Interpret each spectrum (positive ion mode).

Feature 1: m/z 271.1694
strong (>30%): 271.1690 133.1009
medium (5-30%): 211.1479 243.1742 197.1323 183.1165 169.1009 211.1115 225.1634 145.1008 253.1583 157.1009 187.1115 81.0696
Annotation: The ion is C18H23O2+. Observed at 10.4 min.
Fragment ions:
  81.0696 C6H9+
  133.1009 C10H13+
  145.1008 C11H13+
  157.1009 C12H13+
  169.1009 C13H13+
  183.1165 C14H15+ loss of C4H8O2
  187.1115 C13H15O+ loss of C5H8O
  197.1323 C15H17+ loss of C3H6O2
  211.1115 C15H15O+ loss of C3H8O
  211.1479 C16H19+ loss of C2H4O2
  225.1634 C17H21+ loss of CH2O2
  243.1742 C17H23O+ loss of CO
  253.1583 C18H21O+ loss of H2O
  271.1690 precursor

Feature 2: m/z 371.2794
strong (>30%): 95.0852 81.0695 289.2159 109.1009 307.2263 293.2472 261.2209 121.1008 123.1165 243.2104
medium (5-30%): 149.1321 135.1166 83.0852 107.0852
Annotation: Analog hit: MG 18:3 | [M+H]+ | delta +18.0106 | +H2O. That gives C21H39O5+. Treat the relationship as a lead only. Observed at 10.8 min.
Fragment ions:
  81.0695 C6H9+
  83.0852 C6H11+
  95.0852 C7H11+
  107.0852 C8H11+
  109.1009 C8H13+
  121.1008 C9H13+
  123.1165 C9H15+
  135.1166 C10H15+
  149.1321 C11H17+
  243.2104 C18H27+
  261.2209 C18H29O+

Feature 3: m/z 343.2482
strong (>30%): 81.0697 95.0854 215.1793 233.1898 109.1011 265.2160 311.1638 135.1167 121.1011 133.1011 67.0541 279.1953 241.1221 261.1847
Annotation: C19H35O5+; most likely C19H34O5 as [M+H]+. No structure assigned. Observed at 10.3 min.
Fragment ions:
  67.0541 C5H7+
  81.0697 C6H9+
  95.0854 C7H11+
  109.1011 C8H13+
  121.1011 C9H13+
  133.1011 C10H13+
  135.1167 C10H15+
  215.1793 C16H23+
  233.1898 C16H25O+
  261.1847 C17H25O2+ loss of C2H10O3
  265.2160 C17H29O2+ loss of C2H6O3
  279.1953 C17H27O3+ loss of C2H8O2

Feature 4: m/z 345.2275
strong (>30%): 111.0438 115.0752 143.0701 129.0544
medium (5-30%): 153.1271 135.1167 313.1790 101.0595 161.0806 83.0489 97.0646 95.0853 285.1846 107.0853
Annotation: C18H33O6+; most likely C18H32O6 as [M+H]+. No structure assigned. Class: Fatty Acyls. Observed at 10.2 min.
Fragment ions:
  83.0489 C5H7O+
  95.0853 C7H11+
  97.0646 C6H9O+
  101.0595 C5H9O2+
  107.0853 C8H11+
  111.0438 C6H7O2+
  115.0752 C6H11O2+
  129.0544 C6H9O3+
  135.1167 C10H15+
  143.0701 C7H11O3+
  153.1271 C10H17O+
  161.0806 C7H13O4+

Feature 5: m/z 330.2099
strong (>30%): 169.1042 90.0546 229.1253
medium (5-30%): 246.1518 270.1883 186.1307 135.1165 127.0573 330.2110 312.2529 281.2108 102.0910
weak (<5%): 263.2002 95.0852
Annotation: C17H32NO3S+; most likely C17H31NO3S as [M+H]+. No structure assigned. Observed at 10.2 min.
Fragment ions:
  90.0546 C3H8NO2+
  95.0852 C7H11+
  102.0910 C5H12NO+
  127.0573 C7H11S+
  135.1165 C10H15+
  169.1042 C10H17S+
  186.1307 C10H20NS+
  229.1253 C12H21O2S+
  246.1518 C12H24NO2S+ loss of C5H8O
  263.2002 C17H27O2+ loss of H5NOS
  270.1883 C15H28NOS+ loss of C2H4O2
  281.2108 C17H29O3+ loss of H3NS
  330.2110 precursor

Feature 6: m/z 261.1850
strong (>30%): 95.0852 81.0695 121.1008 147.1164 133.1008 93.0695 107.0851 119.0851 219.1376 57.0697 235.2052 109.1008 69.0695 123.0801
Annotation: The ion is C17H25O2+. Possibly an in-source product of scan 3. Observed at 10.3 min.
Fragment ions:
  57.0697 C4H9+
  69.0695 C5H9+
  81.0695 C6H9+
  93.0695 C7H9+
  95.0852 C7H11+
  107.0851 C8H11+
  109.1008 C8H13+
  119.0851 C9H11+
  121.1008 C9H13+
  123.0801 C8H11O+
  133.1008 C10H13+
  147.1164 C11H15+
  219.1376 C14H19O2+ loss of C3H6

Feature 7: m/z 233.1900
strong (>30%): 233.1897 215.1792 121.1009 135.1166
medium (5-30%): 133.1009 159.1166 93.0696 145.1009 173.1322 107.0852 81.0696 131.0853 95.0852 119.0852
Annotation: The ion is C16H25O+. Observed at 10.3 min.
Fragment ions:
  81.0696 C6H9+
  93.0696 C7H9+
  95.0852 C7H11+
  107.0852 C8H11+
  119.0852 C9H11+
  121.1009 C9H13+
  131.0853 C10H11+
  133.1009 C10H13+
  135.1166 C10H15+ loss of C6H10O
  145.1009 C11H13+ loss of C5H12O
  159.1166 C12H15+ loss of C4H10O
  173.1322 C13H17+ loss of C3H8O
  215.1792 C16H23+ loss of H2O
  233.1897 precursor

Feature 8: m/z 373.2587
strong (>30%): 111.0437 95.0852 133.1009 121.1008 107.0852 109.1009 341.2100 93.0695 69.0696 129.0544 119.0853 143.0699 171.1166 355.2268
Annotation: The ion is C20H37O6+. This ion alone may not settle the call. Observed at 10.7 min.
Fragment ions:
  69.0696 C5H9+
  93.0695 C7H9+
  95.0852 C7H11+
  107.0852 C8H11+
  109.1009 C8H13+
  111.0437 C6H7O2+
  119.0853 C9H11+
  121.1008 C9H13+
  129.0544 C6H9O3+
  133.1009 C10H13+
  143.0699 C7H11O3+
  171.1166 C13H15+

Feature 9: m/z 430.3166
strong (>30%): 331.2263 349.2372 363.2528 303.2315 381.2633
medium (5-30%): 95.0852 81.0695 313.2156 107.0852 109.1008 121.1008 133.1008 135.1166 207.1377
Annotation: C23H44NO6+; most likely C23H40O6 as [M+NH4]+. No structure assigned. Observed at 10.4 min.
Fragment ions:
  81.0695 C6H9+
  95.0852 C7H11+
  107.0852 C8H11+
  109.1008 C8H13+
  121.1008 C9H13+
  133.1008 C10H13+
  135.1166 C10H15+
  207.1377 C13H19O2+
  303.2315 C20H31O2+
  313.2156 C21H29O2+
  331.2263 C21H31O3+ loss of C2H13NO3
  349.2372 C21H33O4+ loss of C2H11NO2
  363.2528 C22H35O4+ loss of CH9NO2
  381.2633 C22H37O5+ loss of CH7NO

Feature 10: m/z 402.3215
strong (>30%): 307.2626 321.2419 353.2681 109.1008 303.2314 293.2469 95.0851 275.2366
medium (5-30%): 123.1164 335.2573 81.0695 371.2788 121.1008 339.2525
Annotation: C22H44NO5+; most likely C22H40O5 as [M+NH4]+. No structure assigned. Observed at 10.9 min.
Fragment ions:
  81.0695 C6H9+
  95.0851 C7H11+
  109.1008 C8H13+
  121.1008 C9H13+
  123.1164 C9H15+
  275.2366 C19H31O+
  293.2469 C19H33O2+
  303.2314 C20H31O2+ loss of C2H13NO3
  307.2626 C20H35O2+ loss of C2H9NO3
  321.2419 C20H33O3+ loss of C2H11NO2
  335.2573 C21H35O3+ loss of CH9NO2
  339.2525 C20H35O4+ loss of C2H9NO
  353.2681 C21H37O4+ loss of CH7NO
  371.2788 C21H39O5+ loss of CH5N

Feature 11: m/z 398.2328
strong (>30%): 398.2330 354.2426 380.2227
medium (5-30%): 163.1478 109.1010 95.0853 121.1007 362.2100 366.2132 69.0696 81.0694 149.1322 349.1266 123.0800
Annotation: The ion is C24H32NO4+. Observed at 10.8 min.
Structure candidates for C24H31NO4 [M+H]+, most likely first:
  CC1CCC2C(C)(C)CCCC23Oc2c(cc(C(=O)O)c4c2CNC4=O)CC13C: 0.32
  not listed: 0.68
Fragment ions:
  69.0696 C5H9+
  81.0694 C6H9+
  95.0853 C7H11+
  109.1010 C8H13+
  121.1007 C9H13+
  123.0800 C8H11O+
  149.1322 C11H17+
  163.1478 C12H19+
  354.2426 C23H32NO2+ loss of CO2
  362.2100 C24H28NO2+ loss of 2 H2O
  398.2330 precursor

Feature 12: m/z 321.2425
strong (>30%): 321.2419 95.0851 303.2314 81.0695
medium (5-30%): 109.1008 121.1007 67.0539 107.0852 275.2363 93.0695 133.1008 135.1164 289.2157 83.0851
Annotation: The ion is C20H33O3+. Observed at 11.0 min.
Fragment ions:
  67.0539 C5H7+
  81.0695 C6H9+
  83.0851 C6H11+
  93.0695 C7H9+
  95.0851 C7H11+
  107.0852 C8H11+
  109.1008 C8H13+
  121.1007 C9H13+
  133.1008 C10H13+
  135.1164 C10H15+
  275.2363 C19H31O+ loss of CH2O2
  289.2157 C19H29O2+ loss of CH4O
  303.2314 C20H31O2+ loss of H2O
  321.2419 precursor

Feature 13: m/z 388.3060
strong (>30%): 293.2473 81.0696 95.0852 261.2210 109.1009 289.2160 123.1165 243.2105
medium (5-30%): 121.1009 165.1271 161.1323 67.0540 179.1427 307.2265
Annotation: The ion is C21H42NO5+. Observed at 10.8 min.
Fragment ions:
  67.0540 C5H7+
  81.0696 C6H9+
  95.0852 C7H11+
  109.1009 C8H13+
  121.1009 C9H13+
  123.1165 C9H15+
  161.1323 C12H17+
  165.1271 C11H17O+
  179.1427 C12H19O+
  243.2105 C18H27+
  261.2210 C18H29O+
  289.2160 C19H29O2+ loss of C2H13NO3
  293.2473 C19H33O2+ loss of C2H9NO3
  307.2265 C19H31O3+ loss of C2H11NO2

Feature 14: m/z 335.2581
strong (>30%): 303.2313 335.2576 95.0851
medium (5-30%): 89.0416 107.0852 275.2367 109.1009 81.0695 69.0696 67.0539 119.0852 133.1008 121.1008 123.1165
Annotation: C21H35O3+; most likely C21H34O3 as [M+H]+. No structure assigned. Observed at 11.0 min.
Fragment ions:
  67.0539 C5H7+
  69.0696 C5H9+
  81.0695 C6H9+
  95.0851 C7H11+
  107.0852 C8H11+
  109.1009 C8H13+
  119.0852 C9H11+
  121.1008 C9H13+
  123.1165 C9H15+
  133.1008 C10H13+
  275.2367 C19H31O+ loss of C2H4O2
  303.2313 C20H31O2+ loss of CH4O
  335.2576 precursor

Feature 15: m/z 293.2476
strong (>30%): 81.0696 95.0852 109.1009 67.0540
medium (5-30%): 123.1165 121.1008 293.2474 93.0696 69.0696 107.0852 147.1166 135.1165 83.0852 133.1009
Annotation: The ion is C19H33O2+. Observed at 10.8 min.
Fragment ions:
  67.0540 C5H7+
  69.0696 C5H9+
  81.0696 C6H9+
  83.0852 C6H11+
  93.0696 C7H9+
  95.0852 C7H11+
  107.0852 C8H11+
  109.1009 C8H13+
  121.1008 C9H13+
  123.1165 C9H15+
  133.1009 C10H13+
  135.1165 C10H15+
  147.1166 C11H15+
  293.2474 precursor

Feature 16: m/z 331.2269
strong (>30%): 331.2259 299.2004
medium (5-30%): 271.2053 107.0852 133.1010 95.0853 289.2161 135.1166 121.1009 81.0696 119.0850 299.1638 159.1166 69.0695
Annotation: The ion is C21H31O3+. Observed at 10.7 min.
Fragment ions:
  69.0695 C5H9+
  81.0696 C6H9+
  95.0853 C7H11+
  107.0852 C8H11+
  119.0850 C9H11+
  121.1009 C9H13+
  133.1010 C10H13+
  135.1166 C10H15+
  159.1166 C12H15+
  271.2053 C19H27O+ loss of C2H4O2
  289.2161 C19H29O2+ loss of C2H2O
  299.2004 C20H27O2+ loss of CH4O
  331.2259 precursor

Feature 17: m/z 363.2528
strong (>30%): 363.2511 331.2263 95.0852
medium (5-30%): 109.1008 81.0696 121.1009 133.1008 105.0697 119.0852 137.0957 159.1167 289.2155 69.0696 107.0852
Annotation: The ion is C22H35O4+. Observed at 10.7 min.
Fragment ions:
  69.0696 C5H9+
  81.0696 C6H9+
  95.0852 C7H11+
  105.0697 C8H9+
  107.0852 C8H11+
  109.1008 C8H13+
  119.0852 C9H11+
  121.1009 C9H13+
  133.1008 C10H13+
  137.0957 C9H13O+
  159.1167 C12H15+
  289.2155 C19H29O2+ loss of C3H6O2
  331.2263 C21H31O3+ loss of CH4O
  363.2511 precursor

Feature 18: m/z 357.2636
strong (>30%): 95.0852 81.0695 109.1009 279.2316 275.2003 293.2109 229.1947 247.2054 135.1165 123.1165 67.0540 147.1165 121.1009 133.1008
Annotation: C20H37O5+; most likely C20H36O5 as [M+H]+. No structure assigned. Observed at 10.5 min.
Fragment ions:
  67.0540 C5H7+
  81.0695 C6H9+
  95.0852 C7H11+
  109.1009 C8H13+
  121.1009 C9H13+
  123.1165 C9H15+
  133.1008 C10H13+
  135.1165 C10H15+
  147.1165 C11H15+
  229.1947 C17H25+
  247.2054 C17H27O+
  275.2003 C18H27O2+ loss of C2H10O3
  279.2316 C18H31O2+ loss of C2H6O3
  293.2109 C18H29O3+ loss of C2H8O2

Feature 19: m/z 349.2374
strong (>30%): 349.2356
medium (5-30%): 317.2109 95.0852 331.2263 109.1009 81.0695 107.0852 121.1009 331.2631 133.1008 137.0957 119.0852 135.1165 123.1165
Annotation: The ion is C21H33O4+. Observed at 10.4 min.
Fragment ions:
  81.0695 C6H9+
  95.0852 C7H11+
  107.0852 C8H11+
  109.1009 C8H13+
  119.0852 C9H11+
  121.1009 C9H13+
  123.1165 C9H15+
  133.1008 C10H13+
  135.1165 C10H15+
  137.0957 C9H13O+
  317.2109 C20H29O3+ loss of CH4O
  331.2263 C21H31O3+ loss of H2O
  349.2356 precursor

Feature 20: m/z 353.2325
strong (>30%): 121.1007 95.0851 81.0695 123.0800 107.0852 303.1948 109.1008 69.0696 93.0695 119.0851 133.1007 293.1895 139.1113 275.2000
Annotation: The ion is C20H33O5+. Observed at 10.4 min.
Fragment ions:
  69.0696 C5H9+
  81.0695 C6H9+
  93.0695 C7H9+
  95.0851 C7H11+
  107.0852 C8H11+
  109.1008 C8H13+
  119.0851 C9H11+
  121.1007 C9H13+
  123.0800 C8H11O+
  133.1007 C10H13+
  139.1113 C9H15O+
  275.2000 C18H27O2+ loss of C2H6O3
  303.1948 C19H27O3+ loss of CH6O2

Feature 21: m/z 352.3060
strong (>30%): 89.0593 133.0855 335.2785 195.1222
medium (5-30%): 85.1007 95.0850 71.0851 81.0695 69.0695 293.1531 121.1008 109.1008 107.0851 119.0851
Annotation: C18H42NO5+; most likely C18H38O5 as [M+NH4]+. No structure assigned. Observed at 10.1 min.
Structure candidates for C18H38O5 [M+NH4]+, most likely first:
  2-[2-[2-(2-decoxyethoxy)ethoxy]ethoxy]ethanol, CCCCCCCCCCOCCOCCOCCOCCO: 0.19
  not listed: 0.81
Fragment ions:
  69.0695 C5H9+
  71.0851 C5H11+
  81.0695 C6H9+
  85.1007 C6H13+
  95.0850 C7H11+
  107.0851 C8H11+
  109.1008 C8H13+
  119.0851 C9H11+
  121.1008 C9H13+
  195.1222 C8H19O5+
  335.2785 C18H39O5+ loss of NH3

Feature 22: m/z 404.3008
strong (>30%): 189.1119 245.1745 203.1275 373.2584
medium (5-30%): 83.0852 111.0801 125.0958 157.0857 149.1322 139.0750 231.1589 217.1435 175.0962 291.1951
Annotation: C21H42NO6+; most likely C21H38O6 as [M+NH4]+. No structure assigned. Observed at 10.8 min.
Fragment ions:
  83.0852 C6H11+
  111.0801 C7H11O+
  125.0958 C8H13O+
  139.0750 C8H11O2+
  149.1322 C11H17+
  157.0857 C8H13O3+
  175.0962 C8H15O4+
  189.1119 C9H17O4+
  203.1275 C10H19O4+
  217.1435 C11H21O4+
  231.1589 C12H23O4+
  245.1745 C13H25O4+
  291.1951 C18H27O3+
  373.2584 C20H37O6+ loss of CH5N

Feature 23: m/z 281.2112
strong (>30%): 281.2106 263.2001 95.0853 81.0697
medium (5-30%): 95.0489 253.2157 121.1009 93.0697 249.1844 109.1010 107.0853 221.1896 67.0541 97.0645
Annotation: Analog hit: FA 18:3;O | [M+H]+ | delta -14.0157 | -CH2. Ion C17H29O3+, neutral C17H28O3. The scaffold is a hypothesis. Observed at 10.1 min.
Fragment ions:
  67.0541 C5H7+
  81.0697 C6H9+
  93.0697 C7H9+
  95.0489 C6H7O+
  95.0853 C7H11+
  97.0645 C6H9O+
  107.0853 C8H11+
  109.1010 C8H13+
  121.1009 C9H13+
  263.2001 C17H27O2+ loss of H2O
  281.2106 precursor

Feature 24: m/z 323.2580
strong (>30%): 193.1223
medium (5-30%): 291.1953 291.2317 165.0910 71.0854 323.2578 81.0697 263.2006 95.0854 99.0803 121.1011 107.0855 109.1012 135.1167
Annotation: The ion is C20H35O3+. Observed at 10.6 min.
Fragment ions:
  71.0854 C5H11+
  81.0697 C6H9+
  95.0854 C7H11+
  99.0803 C6H11O+
  107.0855 C8H11+
  109.1012 C8H13+
  121.1011 C9H13+
  135.1167 C10H15+
  165.0910 C10H13O2+
  193.1223 C12H17O2+
  263.2006 C17H27O2+ loss of C3H8O
  291.2317 C19H31O2+ loss of CH4O
  323.2578 precursor

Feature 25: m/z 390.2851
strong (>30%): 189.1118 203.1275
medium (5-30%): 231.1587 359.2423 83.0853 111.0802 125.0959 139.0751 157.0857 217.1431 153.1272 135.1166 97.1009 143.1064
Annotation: C20H40NO6+; most likely C20H36O6 as [M+NH4]+. No structure assigned. Observed at 10.6 min.
Fragment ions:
  83.0853 C6H11+
  97.1009 C7H13+
  111.0802 C7H11O+
  125.0959 C8H13O+
  135.1166 C10H15+
  139.0751 C8H11O2+
  143.1064 C8H15O2+
  153.1272 C10H17O+
  157.0857 C8H13O3+
  189.1118 C9H17O4+
  203.1275 C10H19O4+
  217.1431 C11H21O4+
  231.1587 C12H23O4+
  359.2423 C19H35O6+ loss of CH5N

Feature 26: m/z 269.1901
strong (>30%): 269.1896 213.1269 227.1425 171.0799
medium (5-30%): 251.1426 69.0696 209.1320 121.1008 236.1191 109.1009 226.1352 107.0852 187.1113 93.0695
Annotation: The ion is C19H25O+. Observed at 10.7 min.
Fragment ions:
  69.0696 C5H9+
  93.0695 C7H9+
  107.0852 C8H11+
  109.1009 C8H13+
  121.1008 C9H13+
  171.0799 C12H11O+ loss of C7H14
  187.1113 C13H15O+ loss of C6H10
  209.1320 C16H17+ loss of C3H8O
  213.1269 C15H17O+ loss of C4H8
  226.1352 C16H18O+•
  227.1425 C16H19O+ loss of C3H6
  269.1896 precursor

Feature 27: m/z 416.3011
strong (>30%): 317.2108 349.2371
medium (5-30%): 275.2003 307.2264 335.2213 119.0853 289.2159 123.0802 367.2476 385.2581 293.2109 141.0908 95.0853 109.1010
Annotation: C22H42NO6+; most likely C22H38O6 as [M+NH4]+. No structure assigned. Observed at 10.5 min.
Fragment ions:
  95.0853 C7H11+
  109.1010 C8H13+
  119.0853 C9H11+
  123.0802 C8H11O+
  141.0908 C8H13O2+
  289.2159 C19H29O2+
  307.2264 C19H31O3+
  317.2108 C20H29O3+ loss of C2H13NO3
  335.2213 C20H31O4+ loss of C2H11NO2
  349.2371 C21H33O4+ loss of CH9NO2
  367.2476 C21H35O5+ loss of CH7NO
  385.2581 C21H37O6+ loss of CH5N

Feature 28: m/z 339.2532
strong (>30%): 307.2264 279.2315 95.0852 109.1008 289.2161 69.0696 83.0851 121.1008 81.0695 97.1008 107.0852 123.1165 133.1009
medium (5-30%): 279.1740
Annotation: The ion is C20H35O4+. Observed at 10.6 min.
Fragment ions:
  69.0696 C5H9+
  81.0695 C6H9+
  83.0851 C6H11+
  95.0852 C7H11+
  97.1008 C7H13+
  107.0852 C8H11+
  109.1008 C8H13+
  121.1008 C9H13+
  123.1165 C9H15+
  133.1009 C10H13+
  279.2315 C18H31O2+ loss of C2H4O2
  289.2161 C19H29O2+ loss of CH6O2
  307.2264 C19H31O3+ loss of CH4O

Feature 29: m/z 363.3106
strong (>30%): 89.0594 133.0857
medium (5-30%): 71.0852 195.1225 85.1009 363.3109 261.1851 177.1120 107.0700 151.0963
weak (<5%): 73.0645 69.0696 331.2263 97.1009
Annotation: The ion is C20H43O5+. Observed at 10.9 min.
Fragment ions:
  71.0852 C5H11+
  85.1009 C6H13+
  107.0700 C4H11O3+
  151.0963 C6H15O4+
  195.1225 C8H19O5+
  363.3109 precursor

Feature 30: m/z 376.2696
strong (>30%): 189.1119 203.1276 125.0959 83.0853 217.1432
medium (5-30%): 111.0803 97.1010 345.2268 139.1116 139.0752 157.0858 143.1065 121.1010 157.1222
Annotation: C19H38NO6+; most likely C19H34O6 as [M+NH4]+. No structure assigned. Observed at 10.4 min.
Fragment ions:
  83.0853 C6H11+
  97.1010 C7H13+
  111.0803 C7H11O+
  121.1010 C9H13+
  125.0959 C8H13O+
  139.0752 C8H11O2+
  139.1116 C9H15O+
  143.1065 C8H15O2+
  157.0858 C8H13O3+
  157.1222 C9H17O2+
  189.1119 C9H17O4+
  203.1276 C10H19O4+
  217.1432 C11H21O4+
  345.2268 C18H33O6+ loss of CH5N

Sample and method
MS platform: Orbitrap Fusion Lumos
Method: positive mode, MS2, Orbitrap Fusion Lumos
Material: marine dissolved organic matter
Dataset: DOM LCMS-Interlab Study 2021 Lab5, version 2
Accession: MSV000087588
